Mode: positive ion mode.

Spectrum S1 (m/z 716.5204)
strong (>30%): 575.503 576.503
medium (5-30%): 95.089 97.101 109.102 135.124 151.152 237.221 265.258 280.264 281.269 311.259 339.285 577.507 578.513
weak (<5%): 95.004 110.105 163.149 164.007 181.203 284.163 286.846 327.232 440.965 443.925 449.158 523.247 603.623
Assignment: phosphatidylethanolamine; PE 34:2; C39H74NO8P; [M+H]+. Only the total of carbons and double bonds is known. tR 7.5 min.
Annotated peaks: m/z 97.101 C7H13+ | m/z 109.102 C8H13+ | m/z 163.149 C12H19+ | m/z 237.221 C16H29O+ | m/z 280.264 C18H34NO+ | m/z 311.259 C19H35O3+ | m/z 575.503 C37H67O4+ | m/z 576.503 C36H66NO4+

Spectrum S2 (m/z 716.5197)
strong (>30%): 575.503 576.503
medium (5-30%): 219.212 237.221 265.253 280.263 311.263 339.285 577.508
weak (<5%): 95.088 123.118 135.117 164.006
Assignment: PE 34:2, C39H74NO8P, [M+H]+; phosphatidylethanolamine by its class-specific fragments. Only the total of carbons and double bonds is known. tR 7.8 min.
Annotated peaks: m/z 123.118 C9H15+ | m/z 135.117 C10H15+ | m/z 219.212 C16H27+ | m/z 237.221 C16H29O+ | m/z 265.253 C18H33O+ | m/z 280.263 C18H34NO+ | m/z 575.503 C37H67O4+

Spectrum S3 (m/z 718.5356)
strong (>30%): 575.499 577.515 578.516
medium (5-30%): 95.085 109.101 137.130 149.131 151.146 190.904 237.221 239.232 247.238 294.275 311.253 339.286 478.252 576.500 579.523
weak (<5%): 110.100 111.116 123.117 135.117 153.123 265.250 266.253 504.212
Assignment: phosphatidylethanolamine; PE 34:1; C39H76NO8P; [M+H]+. tR 10.0 min.
Annotated peaks: m/z 95.085 C7H11+ | m/z 109.101 C8H13+ | m/z 111.116 C8H15+ | m/z 123.117 C9H15+ | m/z 135.117 C10H15+ | m/z 149.131 C11H17+ | m/z 237.221 C16H29O+ | m/z 265.250 C18H33O+ | m/z 339.286 C21H39O3+ | m/z 478.252 C22H41NO8P+ | m/z 576.500 C36H66NO4+ | m/z 578.516 C36H68NO4+

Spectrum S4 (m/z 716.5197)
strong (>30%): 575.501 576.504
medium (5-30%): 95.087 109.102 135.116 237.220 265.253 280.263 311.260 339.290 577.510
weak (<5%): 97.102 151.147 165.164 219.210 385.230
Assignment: Lipid: PE 34:2 (C39H74NO8P, [M+H]+). tR 8.9 min.
Annotated peaks: m/z 95.087 C7H11+ | m/z 97.102 C7H13+ | m/z 109.102 C8H13+ | m/z 135.116 C10H15+ | m/z 151.147 C11H19+ | m/z 165.164 C12H21+ | m/z 219.210 C16H27+ | m/z 237.220 C16H29O+ | m/z 265.253 C18H33O+ | m/z 280.263 C18H34NO+ | m/z 311.260 C19H35O3+ | m/z 339.290 C21H39O3+ | m/z 575.501 C37H67O4+

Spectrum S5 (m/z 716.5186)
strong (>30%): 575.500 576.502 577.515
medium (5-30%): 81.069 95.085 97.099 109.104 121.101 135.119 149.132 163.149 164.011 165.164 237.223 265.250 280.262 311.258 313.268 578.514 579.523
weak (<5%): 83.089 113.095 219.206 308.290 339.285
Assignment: Lipid: PE 34:2 (C39H74NO8P, [M+H]+). Sum composition; the individual chains are not resolved. tR 9.6 min.
Annotated peaks: m/z 81.069 C6H9+ | m/z 95.085 C7H11+ | m/z 113.095 C7H13O+ | m/z 121.101 C9H13+ | m/z 135.119 C10H15+ | m/z 149.132 C11H17+ | m/z 163.149 C12H19+ | m/z 164.011 C4H7NO4P+ | m/z 165.164 C12H21+ | m/z 237.223 C16H29O+ | m/z 265.250 C18H33O+ | m/z 280.262 C18H34NO+ | m/z 311.258 C19H35O3+ | m/z 576.502 C36H66NO4+ | m/z 578.514 C36H68NO4+

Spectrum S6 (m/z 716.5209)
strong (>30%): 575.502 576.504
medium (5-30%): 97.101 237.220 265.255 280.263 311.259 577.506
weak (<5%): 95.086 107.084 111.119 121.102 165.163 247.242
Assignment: [M+H]+ of PE 34:2, C39H74NO8P (rule-based lipid annotation). Only the total of carbons and double bonds is known. tR 8.3 min.
Annotated peaks: m/z 95.086 C7H11+ | m/z 97.101 C7H13+ | m/z 107.084 C8H11+ | m/z 121.102 C9H13+ | m/z 165.163 C12H21+ | m/z 237.220 C16H29O+ | m/z 247.242 C18H31+ | m/z 265.255 C18H33O+ | m/z 280.263 C18H34NO+ | m/z 311.259 C19H35O3+ | m/z 575.502 C37H67O4+

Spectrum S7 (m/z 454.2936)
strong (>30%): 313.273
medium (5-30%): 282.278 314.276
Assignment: Lipid: LPE 16:0 (C21H44NO7P, [M+H]+). The spectrum gives chain length, not branching or attachment site. tR 6.5 min.
Annotated peaks: m/z 282.278 C18H36NO+ | m/z 313.273 C19H37O3+

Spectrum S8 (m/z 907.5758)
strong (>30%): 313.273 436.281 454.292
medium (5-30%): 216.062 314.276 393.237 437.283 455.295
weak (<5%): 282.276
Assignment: Ion formula C42H89N2O14P2+; adduct and structure open. Likely class: Glycerophospholipids. tR 6.5 min.
Annotated peaks: m/z 216.062 C5H15NO6P+ | m/z 282.276 C18H36NO+

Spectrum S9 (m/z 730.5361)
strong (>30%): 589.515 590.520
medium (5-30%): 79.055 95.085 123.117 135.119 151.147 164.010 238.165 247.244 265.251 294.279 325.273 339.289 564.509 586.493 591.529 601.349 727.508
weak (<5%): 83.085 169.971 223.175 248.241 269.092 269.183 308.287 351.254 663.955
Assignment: Fragments are those of a phosphatidylethanolamine. Mass fits PE 35:2, C40H76NO8P, as [M+H]+. Sum composition; the individual chains are not resolved. tR 8.7 min.
Annotated peaks: m/z 79.055 C6H7+ | m/z 83.085 C6H11+ | m/z 95.085 C7H11+ | m/z 123.117 C9H15+ | m/z 151.147 C11H19+ | m/z 164.010 C4H7NO4P+ | m/z 238.165 C10H24NO5+ | m/z 247.244 C18H31+ | m/z 265.251 C18H33O+ | m/z 269.092 C13H18O4P+ | m/z 294.279 C19H36NO+ | m/z 325.273 C20H37O3+ | m/z 339.289 C21H39O3+ | m/z 351.254 C21H35O4+ | m/z 586.493 C34H69NO4P+

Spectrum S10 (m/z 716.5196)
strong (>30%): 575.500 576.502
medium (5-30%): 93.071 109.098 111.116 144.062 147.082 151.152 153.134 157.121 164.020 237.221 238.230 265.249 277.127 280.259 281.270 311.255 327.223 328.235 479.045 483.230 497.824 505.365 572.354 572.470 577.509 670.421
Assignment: phosphatidylethanolamine; PE 34:2; C39H74NO8P; [M+H]+. Only the total of carbons and double bonds is known. tR 7.3 min.
Annotated peaks: m/z 93.071 C7H9+ | m/z 111.116 C8H15+ | m/z 157.121 C9H17O2+ | m/z 237.221 C16H29O+ | m/z 311.255 C19H35O3+ | m/z 505.365 C27H54O6P+ | m/z 572.470 C36H62NO4+ | m/z 575.500 C37H67O4+ | m/z 576.502 C36H66NO4+

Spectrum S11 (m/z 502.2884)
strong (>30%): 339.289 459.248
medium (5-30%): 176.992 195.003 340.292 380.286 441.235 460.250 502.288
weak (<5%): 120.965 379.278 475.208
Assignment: Level 3: C23H46NO7P | [M+Na]+ | LPE 18:1 or isomer. tR 6.6 min.
Annotated peaks: m/z 176.992 C3H7NaO5P+ | m/z 441.235 C21H39NaO6P+ | m/z 459.248 C21H41NaO7P+ | m/z 502.288 C23H46NNaO7P+ (precursor)

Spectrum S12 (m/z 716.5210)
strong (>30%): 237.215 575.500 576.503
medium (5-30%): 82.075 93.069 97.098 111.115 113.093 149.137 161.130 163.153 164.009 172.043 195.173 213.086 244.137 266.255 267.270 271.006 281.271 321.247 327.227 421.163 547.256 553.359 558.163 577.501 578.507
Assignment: Level 3: PE 34:2 | C39H74NO8P | [M+H]+. tR 7.4 min.
Annotated peaks: m/z 93.069 C7H9+ | m/z 195.173 C13H23O+ | m/z 267.270 C18H35O+ | m/z 575.500 C37H67O4+

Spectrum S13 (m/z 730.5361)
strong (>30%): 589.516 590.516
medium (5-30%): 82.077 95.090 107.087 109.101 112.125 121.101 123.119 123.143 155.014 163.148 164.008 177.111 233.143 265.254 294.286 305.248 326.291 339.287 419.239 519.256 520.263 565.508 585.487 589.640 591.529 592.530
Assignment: phosphatidylethanolamine; PE 35:2; C40H76NO8P; [M+H]+. Only the total of carbons and double bonds is known. tR 8.2 min.
Annotated peaks: m/z 107.087 C8H11+ | m/z 109.101 C8H13+ | m/z 121.101 C9H13+ | m/z 123.119 C9H15+ | m/z 163.148 C12H19+ | m/z 265.254 C18H33O+ | m/z 305.248 C20H33O2+ | m/z 339.287 C21H39O3+ | m/z 585.487 C38H65O4+ | m/z 589.516 C38H69O4+ | m/z 592.530 C37H70NO4+

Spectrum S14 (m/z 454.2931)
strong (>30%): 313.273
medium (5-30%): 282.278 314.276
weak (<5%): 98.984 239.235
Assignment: lysophosphatidylethanolamine; LPE 16:0; C21H44NO7P; [M+H]+. tR 6.5 min.
Annotated peaks: m/z 98.984 H4O4P+ | m/z 239.235 C16H31O+ | m/z 282.278 C18H36NO+ | m/z 313.273 C19H37O3+

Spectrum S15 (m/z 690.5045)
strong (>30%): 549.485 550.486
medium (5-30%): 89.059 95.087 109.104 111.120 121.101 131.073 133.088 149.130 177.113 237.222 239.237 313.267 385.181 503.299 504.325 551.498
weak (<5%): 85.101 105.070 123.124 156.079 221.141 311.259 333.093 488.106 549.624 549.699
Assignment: PE 32:1, C37H72NO8P, [M+H]+; phosphatidylethanolamine by its class-specific fragments. Sum composition; the individual chains are not resolved. tR 7.2 min.
Annotated peaks: m/z 85.101 C6H13+ | m/z 95.087 C7H11+ | m/z 105.070 C8H9+ | m/z 121.101 C9H13+ | m/z 156.079 C4H15NO3P+ | m/z 237.222 C16H29O+ | m/z 239.237 C16H31O+ | m/z 311.259 C19H35O3+ | m/z 549.485 C35H65O4+

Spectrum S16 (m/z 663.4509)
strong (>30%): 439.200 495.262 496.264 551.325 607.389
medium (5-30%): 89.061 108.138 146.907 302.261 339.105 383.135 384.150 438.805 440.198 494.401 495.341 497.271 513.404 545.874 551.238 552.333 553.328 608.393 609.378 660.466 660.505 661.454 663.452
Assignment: Ion formula C42H64O4P+; adduct and structure open. Likely class: Organic phosphoric acids and derivatives. tR 11.6 min.
Annotated peaks: m/z 439.200 C26H32O4P+ | m/z 495.262 C30H40O4P+ | m/z 551.325 C34H48O4P+ | m/z 607.389 C38H56O4P+ | m/z 663.452 C42H64O4P+ (precursor)

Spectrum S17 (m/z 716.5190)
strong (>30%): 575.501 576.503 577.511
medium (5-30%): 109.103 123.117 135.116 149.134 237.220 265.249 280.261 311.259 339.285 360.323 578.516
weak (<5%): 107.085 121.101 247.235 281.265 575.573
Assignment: [M+H]+ of PE 34:2, C39H74NO8P (rule-based lipid annotation). Sum composition; the individual chains are not resolved. tR 9.4 min.
Annotated peaks: m/z 107.085 C8H11+ | m/z 121.101 C9H13+ | m/z 123.117 C9H15+ | m/z 135.116 C10H15+ | m/z 149.134 C11H17+ | m/z 237.220 C16H29O+ | m/z 280.261 C18H34NO+ | m/z 311.259 C19H35O3+ | m/z 575.501 C37H67O4+

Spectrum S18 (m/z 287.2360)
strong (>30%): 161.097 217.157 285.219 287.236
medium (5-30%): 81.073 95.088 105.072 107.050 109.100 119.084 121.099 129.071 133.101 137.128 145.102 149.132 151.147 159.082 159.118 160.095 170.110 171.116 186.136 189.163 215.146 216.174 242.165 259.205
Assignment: Ion formula C20H31O+; adduct and structure open. tR 8.0 min.
Annotated peaks: m/z 107.050 C7H7O+ | m/z 109.100 C8H13+ | m/z 119.084 C9H11+ | m/z 129.071 C10H9+ | m/z 133.101 C10H13+ | m/z 145.102 C11H13+ | m/z 149.132 C11H17+ | m/z 151.147 C11H19+ | m/z 159.082 C11H11O+ | m/z 159.118 C12H15+ | m/z 161.097 C11H13O+ | m/z 171.116 C13H15+ | m/z 189.163 C14H21+ | m/z 217.157 C15H21O+ | m/z 259.205 C18H27O+ | m/z 287.236 C20H31O+ (precursor)

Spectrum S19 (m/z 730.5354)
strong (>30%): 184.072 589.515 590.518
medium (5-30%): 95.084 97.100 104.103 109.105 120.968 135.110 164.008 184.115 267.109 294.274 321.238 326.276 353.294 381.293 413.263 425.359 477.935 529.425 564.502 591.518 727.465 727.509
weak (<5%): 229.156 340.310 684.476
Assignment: Ion formula C40H77NO8P+; adduct and structure open. Likely class: Glycerophospholipids. tR 9.7 min.
Annotated peaks: m/z 97.100 C7H13+ | m/z 120.968 C2H2O4P+ | m/z 184.072 C5H15NO4P+ | m/z 229.156 C16H21O+ | m/z 413.263 C19H42O7P+ | m/z 564.502 C35H66NO4+

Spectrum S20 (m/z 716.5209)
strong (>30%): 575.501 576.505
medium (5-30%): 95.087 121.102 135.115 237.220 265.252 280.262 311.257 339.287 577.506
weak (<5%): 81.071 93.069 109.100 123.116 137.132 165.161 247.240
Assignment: Lipid: PE 34:2 (C39H74NO8P, [M+H]+). Only the total of carbons and double bonds is known. tR 8.3 min.
Annotated peaks: m/z 81.071 C6H9+ | m/z 93.069 C7H9+ | m/z 95.087 C7H11+ | m/z 109.100 C8H13+ | m/z 121.102 C9H13+ | m/z 123.116 C9H15+ | m/z 137.132 C10H17+ | m/z 237.220 C16H29O+ | m/z 247.240 C18H31+ | m/z 265.252 C18H33O+ | m/z 280.262 C18H34NO+ | m/z 311.257 C19H35O3+ | m/z 339.287 C21H39O3+ | m/z 575.501 C37H67O4+

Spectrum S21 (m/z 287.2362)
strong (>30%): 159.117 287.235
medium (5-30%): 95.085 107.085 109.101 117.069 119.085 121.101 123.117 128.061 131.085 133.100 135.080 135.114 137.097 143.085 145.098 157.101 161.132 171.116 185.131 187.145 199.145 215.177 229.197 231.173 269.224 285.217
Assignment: Ion formula C20H31O+; adduct and structure open. tR 8.6 min.
Annotated peaks: m/z 95.085 C7H11+ | m/z 107.085 C8H11+ | m/z 109.101 C8H13+ | m/z 117.069 C9H9+ | m/z 119.085 C9H11+ | m/z 121.101 C9H13+ | m/z 123.117 C9H15+ | m/z 131.085 C10H11+ | m/z 133.100 C10H13+ | m/z 135.080 C9H11O+ | m/z 137.097 C9H13O+ | m/z 143.085 C11H11+ | m/z 157.101 C12H13+ | m/z 159.117 C12H15+ | m/z 161.132 C12H17+ | m/z 171.116 C13H15+ | m/z 185.131 C14H17+ | m/z 215.177 C16H23+ | m/z 229.197 C17H25+ | m/z 231.173 C16H23O+ | m/z 269.224 C20H29+ | m/z 287.235 C20H31O+ (precursor)

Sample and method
Source given for the study: environmental samples
Instrument: maXis
Preparation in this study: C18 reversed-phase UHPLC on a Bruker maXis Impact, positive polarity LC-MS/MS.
Setting: cave
Material: bacterial isolate
Study: Cave Bacteria Metabolic Profiling
